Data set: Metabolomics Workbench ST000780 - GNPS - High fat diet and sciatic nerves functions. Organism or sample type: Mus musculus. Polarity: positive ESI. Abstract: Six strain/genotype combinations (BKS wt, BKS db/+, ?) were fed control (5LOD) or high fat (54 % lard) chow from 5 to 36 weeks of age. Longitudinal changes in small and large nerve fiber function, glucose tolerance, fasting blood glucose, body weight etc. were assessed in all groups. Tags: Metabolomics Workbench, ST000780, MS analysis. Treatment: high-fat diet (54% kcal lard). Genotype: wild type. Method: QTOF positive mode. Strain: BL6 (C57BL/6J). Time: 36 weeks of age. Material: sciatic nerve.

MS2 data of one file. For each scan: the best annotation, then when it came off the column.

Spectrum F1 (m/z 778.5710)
184.0729(26) [C5H15NO4P+]
252.2692(8)
264.2687(66) [C18H34N+]
282.2800(10)
294.3165(15)
307.2986(16) [C21H39O+]
313.2741(36) [C19H37O3+]
314.2766(41)
315.2822(23)
341.3010(33)
342.3079(51)
343.3126(29)
387.2892(391) [C25H39O3+]
389.3038(25) [C25H41O3+]
390.2761(8)
392.2923(172) [C20H43NO4P+]
466.3338(15)
510.2956(24) [C27H45NO6P+]
579.5331(35) [C37H71O4+]
580.5370(51)
581.5402(146)
598.5634(18)
598.5971(28) [C41H76NO+]
599.5457(28)
600.6162(8)
605.5487(8)
616.6003(21)
637.5521(142)
720.5740(14)
720.5972(7)
760.5588(15)
760.5801(10)
760.6677(7)
761.6149(8)
776.1136(9)
778.5777(1000) [precursor]
Identity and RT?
The ion is C45H81NO7P+. Likely class: Glycerophospholipids. RT 7.7 min.

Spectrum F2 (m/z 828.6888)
184.0730(39)
252.2676(22)
264.2687(147) [C18H34N+]
441.3335(13)
618.6277(44)
626.5852(13)
629.5546(16)
630.6156(295) [C42H80NO2+]
632.6415(31)
648.6276(503) [C42H82NO3+]
666.6357(192) [C46H82O2+•]
741.4694(21)
770.5953(98)
793.6296(14)
793.6543(19)
810.6819(1000) [C48H92NO8+ loss of H2O]
811.6498(18)
What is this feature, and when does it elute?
The ion is C48H94NO9+. Likely class: Sphingolipids. RT 7.2 min.

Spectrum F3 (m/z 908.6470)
264.2700(59) [C18H34N+]
605.5498(12)
618.6158(28)
630.6185(238) [C42H80NO2+]
632.6334(27)
648.6276(246) [C42H82NO3+]
666.6402(27)
810.6801(1000) [C48H92NO8+ loss of H2O4S]
828.6885(319) [C48H94NO9+ loss of SO3]
890.6343(40)
908.6399(234)
Annotation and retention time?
The ion is C48H94NO12S+. Likely class: Sphingolipids. RT 7.1 min.

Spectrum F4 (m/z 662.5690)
81.0691(9)
117.0717(17)
119.0868(13)
123.1171(13)
131.0850(14)
133.1016(17)
145.1011(11)
147.1161(10)
171.1147(12)
185.1318(15)
187.1540(10)
189.1635(15)
201.1618(13)
203.1438(10)
203.1784(63)
227.1818(10)
259.2454(15)
267.2690(10)
269.2264(64) [C20H29+]
271.2428(16)
285.2755(10)
287.2360(153) [C20H31O+]
289.2563(12)
297.2538(14)
313.2743(111) [C19H37O3+]
315.2698(27)
339.2908(143) [C21H39O3+]
341.3043(820) [C21H41O3+]
359.3163(15)
361.2712(184)
363.2903(37) [C23H39O3+]
389.3077(73) [C25H41O3+]
627.5372(288) [C41H71O4+ loss of H2O + NH3]
645.5436(483) [C41H73O5+ loss of NH3]
660.4584(13)
662.5678(1000) [precursor]
Which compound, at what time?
Lipid: DG 38:4 (C41H72O5, [M+NH4]+). RT 8.1 min.

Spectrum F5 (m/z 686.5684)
133.1012(19)
147.0692(18)
171.1189(14)
187.1454(13)
199.1465(27)
201.1658(15)
207.0320(30)
209.0324(18)
209.1224(17)
211.1447(16)
215.1785(16)
225.0507(15)
227.1753(25)
266.9954(19)
268.9939(15)
269.2323(22)
281.0475(12)
285.2887(17)
293.2259(74) [C22H29+]
311.2378(127) [C22H31O+]
341.0267(38)
341.3033(1000) [C21H41O3+]
342.0197(22)
343.0117(30)
355.0578(24)
356.0778(13)
357.0735(14)
385.2732(158) [C25H37O3+]
402.9747(24)
429.0836(31)
430.0833(28)
431.0869(57)
490.0427(19)
651.5319(162) [C43H71O4+ loss of H2O + NH3]
669.5385(237)
686.5675(946) [precursor]
Identity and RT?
Formula only (level 4): ion C43H76NO5+; adduct uncertain. RT 8.1 min.

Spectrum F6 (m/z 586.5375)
239.2383(21)
264.2695(19)
313.2751(587) [C19H37O3+]
341.3047(16)
551.5026(1000) [C35H67O4+ loss of H2O + NH3]
569.5142(40) [C35H69O5+ loss of NH3]
586.5404(117) [precursor]
Which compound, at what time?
Fragments are those of a diacylglycerol. Mass fits DG 16:0_16:0, C35H68O5, as [M+NH4]+. RT 8.0 min.

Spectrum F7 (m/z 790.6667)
125.0002(40) [C2H6O4P+]
184.0735(1000) [C5H15NO4P+]
185.0766(431)
186.0781(179)
262.2532(30)
264.2686(85) [C18H34N+]
605.5485(303)
610.5909(66)
628.6007(28)
788.0892(95)
Which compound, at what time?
Level 3: PC O-37:0 | C45H92NO7P | [M+H]+. RT 7.6 min.

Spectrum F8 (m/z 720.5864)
125.0021(6)
184.0749(311)
579.5333(315) [C37H71O4+]
605.5460(33)
718.2889(7)
720.5855(1000) [precursor]
Annotation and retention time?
Level 3: PC O-32:0 | C40H82NO7P | [M+H]+. RT 7.3 min.

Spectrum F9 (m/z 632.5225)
81.0724(15)
95.0883(16)
109.1032(16)
121.1030(13)
123.1192(13)
133.1023(17)
135.1164(24)
137.1337(21)
145.1070(15)
149.1330(19)
159.1165(17)
161.1354(14)
163.1495(39) [C12H19+]
175.1499(14)
177.1669(15)
187.1470(11)
243.2092(40)
259.2023(16)
261.2230(97) [C18H29O+]
263.2382(44) [C18H31O+]
311.2684(14)
317.2456(21)
335.2599(507) [C21H35O3+]
337.2741(699) [C21H37O3+]
339.2920(34) [C21H39O3+]
455.3490(31)
489.3595(12)
505.3997(35)
517.3994(24)
523.4487(24)
541.4835(13)
559.4364(13)
597.4869(609) [C39H65O4+ loss of H2O + NH3]
615.5013(756) [C39H67O5+ loss of NH3]
615.5532(25)
632.5244(1000) [precursor]
Annotation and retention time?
DG 18:2_18:3, C39H66O5, [M+NH4]+; diacylglycerol by its class-specific fragments. Chain lengths come from the fragments; sn-positions and double-bond positions are open. RT 7.0 min.

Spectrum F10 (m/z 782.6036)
184.0736(38) [C5H15NO4P+]
264.2674(29) [C18H34N+]
265.2722(6)
294.3148(7)
307.2977(10)
363.2869(6)
388.2605(23) [C20H39NO4P+]
390.2777(10)
391.3209(222) [C25H43O3+]
392.2927(89) [C20H43NO4P+]
393.3369(18) [C25H45O3+]
395.3546(46) [C25H47O3+]
419.3490(7)
420.3222(6)
514.3265(16)
590.5845(10)
599.4853(6)
602.5851(43)
604.5947(6)
620.5920(12)
623.5833(8)
633.5663(7)
641.5829(123)
764.5938(11) [C45H83NO6P+ loss of H2O]
780.0469(6)
780.1061(10)
782.6041(1000) [precursor]
What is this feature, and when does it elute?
The ion is C45H85NO7P+. Likely class: Glycerophospholipids. RT 8.1 min.

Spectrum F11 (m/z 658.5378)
131.0896(19)
133.1052(21)
135.1180(19)
161.1347(17)
189.1621(23)
203.1819(38)
259.2075(17)
263.2371(31) [C18H31O+]
267.2155(16)
269.2286(70) [C20H29+]
285.2222(13)
287.2382(126) [C20H31O+]
337.2751(773) [C21H37O3+]
339.2877(101) [C21H39O3+]
341.3043(57) [C21H41O3+]
342.3051(64)
343.3113(58)
355.2904(15)
356.2836(40)
357.2933(21)
361.2734(167) [C23H37O3+]
481.3872(14)
527.4621(44) [C39H59+]
528.4651(93) [C31H62NO5+]
605.5453(195)
622.5518(16)
623.4724(31)
623.5041(190) [C41H67O4+ loss of H2O + NH3]
623.5501(377)
623.5842(14)
640.5163(36)
640.5470(18)
641.5085(293)
641.5612(14)
656.4358(18)
658.5349(1000) [precursor]
Annotation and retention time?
[M+NH4]+ of DG 18:2_20:4, C41H68O5 (rule-based lipid annotation). RT 7.3 min.

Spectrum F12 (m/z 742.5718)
100.1134(8)
135.1162(7)
184.0729(13) [C5H15NO4P+]
287.2380(6)
306.3167(6)
308.2922(5)
325.2693(10)
337.2723(20) [C21H37O3+]
339.2894(208) [C21H39O3+]
353.3047(135) [C22H41O3+]
365.3055(15) [C23H41O3+]
378.2784(14)
390.2757(53) [C20H41NO4P+]
404.2907(112) [C21H43NO4P+]
406.3115(12)
462.2914(16)
476.3105(17)
478.3286(7)
579.5342(9) [C37H71O4+]
583.5540(14)
587.5349(6)
601.5551(141) [C40H73O3+]
627.5358(40) [C41H71O4+]
707.5266(5)
724.5590(15)
740.1659(6)
742.5714(1000) [precursor]
Identity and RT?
The ion is C42H81NO7P+. Likely class: Glycerophospholipids. RT 7.7 min.

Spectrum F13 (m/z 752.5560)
119.0859(11) [C9H11+]
121.1017(9) [C9H13+]
129.0547(8) [C6H9O3+]
131.0854(8) [C10H11+]
133.1015(11) [C10H13+]
147.1174(8) [C11H15+]
157.1006(8) [C12H13+]
171.1164(10) [C13H15+]
203.1794(35) [C15H23+]
269.2256(30) [C20H29+]
287.2369(10) [C20H31O+]
294.3151(41) [C20H40N+]
307.2998(45) [C21H39O+]
330.2792(13) [C22H36NO+]
361.2740(755) [C23H37O3+]
389.3027(8)
392.2924(510) [C20H43NO4P+]
448.3188(9)
466.3302(23) [C23H49NO6P+]
484.2810(83) [C25H43NO6P+]
611.5386(317)
734.5459(38) [C43H77NO6P+ loss of H2O]
750.1417(16)
752.5541(1000) [precursor]
Annotation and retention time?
Lipid PE O-38:5 (C43H78NO7P, [M+H]+), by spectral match. Compound class: ether phosphatidylethanolamine. RT 7.4 min.

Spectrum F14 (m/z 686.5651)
117.0719(11)
123.1134(11)
129.0661(11)
133.1031(23)
147.1191(14)
173.1283(21)
175.1478(11)
185.1313(12)
187.1472(13)
189.1204(12)
201.1615(27)
203.1405(10)
203.1853(22)
215.1795(36) [C16H23+]
229.1960(17)
265.2558(23)
295.2416(48) [C22H31+]
313.2524(105) [C22H33O+]
315.2687(23) [C22H35O+]
337.2739(79) [C21H37O3+]
339.2886(300) [C21H39O3+]
342.3081(14)
356.2917(11)
365.2973(13)
365.3090(18)
387.2883(273) [C25H39O3+]
389.3060(65) [C25H41O3+]
391.3154(14)
495.2696(25)
607.3845(23)
633.5898(11)
651.5364(327) [C43H71O4+ loss of H2O + NH3]
651.5966(11)
669.5446(552) [C43H73O5+ loss of NH3]
669.6151(17)
686.5703(1000) [precursor]
Which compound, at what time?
Likely formula C43H72O5 ([M+NH4]+, ion C43H76NO5+). Likely class: Glycerolipids. RT 7.8 min.

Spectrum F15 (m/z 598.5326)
123.1188(11)
262.2542(42) [C18H32N+]
299.2580(158) [C18H35O3+]
311.2581(52) [C19H35O3+]
313.2731(157) [C19H37O3+]
325.2768(153)
327.2915(58) [C20H39O3+]
339.2886(156) [C21H39O3+]
563.5064(1000) [C36H67O4+ loss of H2O + NH3]
581.5135(28)
598.5378(209) [precursor]
Which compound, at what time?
Likely formula C36H68O5 ([M+NH4]+, ion C36H72NO5+). Likely class: Glycerolipids. RT 7.8 min.

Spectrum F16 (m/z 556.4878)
95.0888(15)
135.1161(11)
183.1733(11)
247.2449(11)
257.2111(243) [C15H29O3+]
262.2559(14)
283.2298(44)
285.2429(294) [C17H33O3+]
311.2588(386) [C19H35O3+]
313.2734(48) [C19H37O3+]
339.2899(260) [C21H39O3+]
521.4554(1000) [C33H61O4+ loss of H2O + NH3]
539.4612(84)
556.4955(311) [precursor]
What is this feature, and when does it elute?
Likely formula C33H62O5 ([M+NH4]+, ion C33H66NO5+). Likely class: Glycerolipids. RT 6.9 min.

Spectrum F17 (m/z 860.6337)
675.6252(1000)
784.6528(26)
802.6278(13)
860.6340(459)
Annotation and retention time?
The ion is C47H91NO10P+. Likely class: Glycerophospholipids. RT 7.8 min.

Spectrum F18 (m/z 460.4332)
57.0723(23)
69.0719(10)
71.0871(18)
81.0705(16)
85.1032(22)
95.0855(26)
97.1010(12)
109.1029(20)
111.1182(16)
123.1161(19)
125.1343(13)
137.1316(18)
153.1637(12)
333.3517(39)
333.3683(10)
351.3666(126)
369.3723(54) [C24H49O2+ loss of C3H9NO2]
369.4134(15)
424.0537(10)
425.3214(10)
425.3973(1000) [C27H53O3+ loss of H2O + NH3]
443.4081(598) [C27H55O4+ loss of NH3]
460.4354(116) [precursor]
Identity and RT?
Likely formula C27H54O4 ([M+NH4]+, ion C27H58NO4+). Likely class: Glycerolipids. RT 6.4 min.
